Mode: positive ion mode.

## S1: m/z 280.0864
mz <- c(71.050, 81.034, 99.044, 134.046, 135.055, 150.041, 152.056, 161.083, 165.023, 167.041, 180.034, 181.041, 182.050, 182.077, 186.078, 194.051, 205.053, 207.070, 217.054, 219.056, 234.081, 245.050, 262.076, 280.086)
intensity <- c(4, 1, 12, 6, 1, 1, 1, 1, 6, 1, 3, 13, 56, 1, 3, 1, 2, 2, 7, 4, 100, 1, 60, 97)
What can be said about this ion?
Likely formula C11H13N5O2S ([M+H]+, ion C11H14N5O2S+). Estimated probability 0.98. Retention 5.8 min.
Assigned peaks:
- 99.044 C5H7O2+
- 134.046 C5H4N5+
- 165.023 C6H5N4S+
- 181.041 C6H7N5S+•
- 182.050 C6H8N5S+
- 217.054 C10H9N4S+
- 234.081 C10H12N5S+
- 262.076 C11H12N5OS+
- 280.086 precursor
Possible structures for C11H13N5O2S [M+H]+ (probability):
- CSc1nc(NCC=C(C)C(=O)O)c2[nH]cnc2n1 (in silico), p=22%
- other, p=78%

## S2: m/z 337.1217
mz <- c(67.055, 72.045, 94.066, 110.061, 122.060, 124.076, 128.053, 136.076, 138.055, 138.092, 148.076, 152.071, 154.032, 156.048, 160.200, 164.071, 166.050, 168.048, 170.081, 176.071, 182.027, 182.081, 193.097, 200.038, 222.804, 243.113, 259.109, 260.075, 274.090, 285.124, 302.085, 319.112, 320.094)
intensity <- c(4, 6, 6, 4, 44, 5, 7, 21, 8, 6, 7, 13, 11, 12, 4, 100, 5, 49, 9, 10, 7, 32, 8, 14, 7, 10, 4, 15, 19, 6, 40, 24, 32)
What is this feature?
Likely formula C16H20N2O4S ([M+H]+, ion C16H21N2O4S+). Estimated probability 0.81. Retention 5.9 min.
Assigned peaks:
- 67.055 C5H7+
- 72.045 C3H6NO+
- 94.066 C6H8N+
- 110.061 C6H8NO+
- 122.060 C7H8NO+
- 124.076 C7H10NO+
- 128.053 C6H10NS+
- 136.076 C8H10NO+
- 138.055 C7H8NO2+
- 138.092 C8H12NO+
- 148.076 C9H10NO+
- 152.071 C8H10NO2+
- 154.032 C7H8NOS+
- 156.048 C7H10NOS+
- 164.071 C9H10NO2+
- 166.050 C8H8NO3+
- 168.048 C8H10NOS+
- 170.081 C8H12NO3+
- 176.071 C10H10NO2+
- 182.027 C8H8NO2S+
- 182.081 C9H12NO3+
- 193.097 C10H13N2O2+
- 200.038 C8H10NO3S+
- 243.113 C14H15N2O2+
- 259.109 C14H15N2O3+
- 260.075 C14H14NO2S+
- 274.090 C15H16NO2S+
- 285.124 C16H17N2O3+
- 302.085 C16H16NO3S+
- 319.112 C16H19N2O3S+

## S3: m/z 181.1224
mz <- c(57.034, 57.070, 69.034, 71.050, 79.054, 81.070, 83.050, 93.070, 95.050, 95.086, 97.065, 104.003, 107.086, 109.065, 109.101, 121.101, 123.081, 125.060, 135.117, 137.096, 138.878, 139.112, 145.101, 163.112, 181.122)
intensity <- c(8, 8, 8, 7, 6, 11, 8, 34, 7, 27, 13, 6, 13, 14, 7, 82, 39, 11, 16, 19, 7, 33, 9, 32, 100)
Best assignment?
The ion is C11H17O2+. Estimated probability 1.00. Retention 5.9 min.
Assigned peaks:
- 57.034 C3H5O+
- 57.070 C4H9+
- 69.034 C4H5O+
- 71.050 C4H7O+
- 79.054 C6H7+
- 81.070 C6H9+
- 83.050 C5H7O+
- 93.070 C7H9+
- 95.050 C6H7O+
- 95.086 C7H11+
- 97.065 C6H9O+
- 107.086 C8H11+
- 109.065 C7H9O+
- 109.101 C8H13+
- 121.101 C9H13+
- 123.081 C8H11O+
- 125.060 C7H9O2+
- 135.117 C10H15+
- 137.096 C9H13O+
- 139.112 C9H15O+
- 145.101 C11H13+
- 163.112 C11H15O+
- 181.122 precursor

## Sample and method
Sample origin: Stanieria cyanosphaera SAG 33.87
MS platform: Q Exactive HF
Study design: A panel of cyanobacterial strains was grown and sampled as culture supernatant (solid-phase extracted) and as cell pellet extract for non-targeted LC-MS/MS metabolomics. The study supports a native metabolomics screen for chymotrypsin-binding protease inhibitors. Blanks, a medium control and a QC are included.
Sample metadata: method: C18 reverse phase, positive ESI, Q Exactive HF; extract: solid-phase extraction of supernatant; material: culture supernatant (SPE)
Study: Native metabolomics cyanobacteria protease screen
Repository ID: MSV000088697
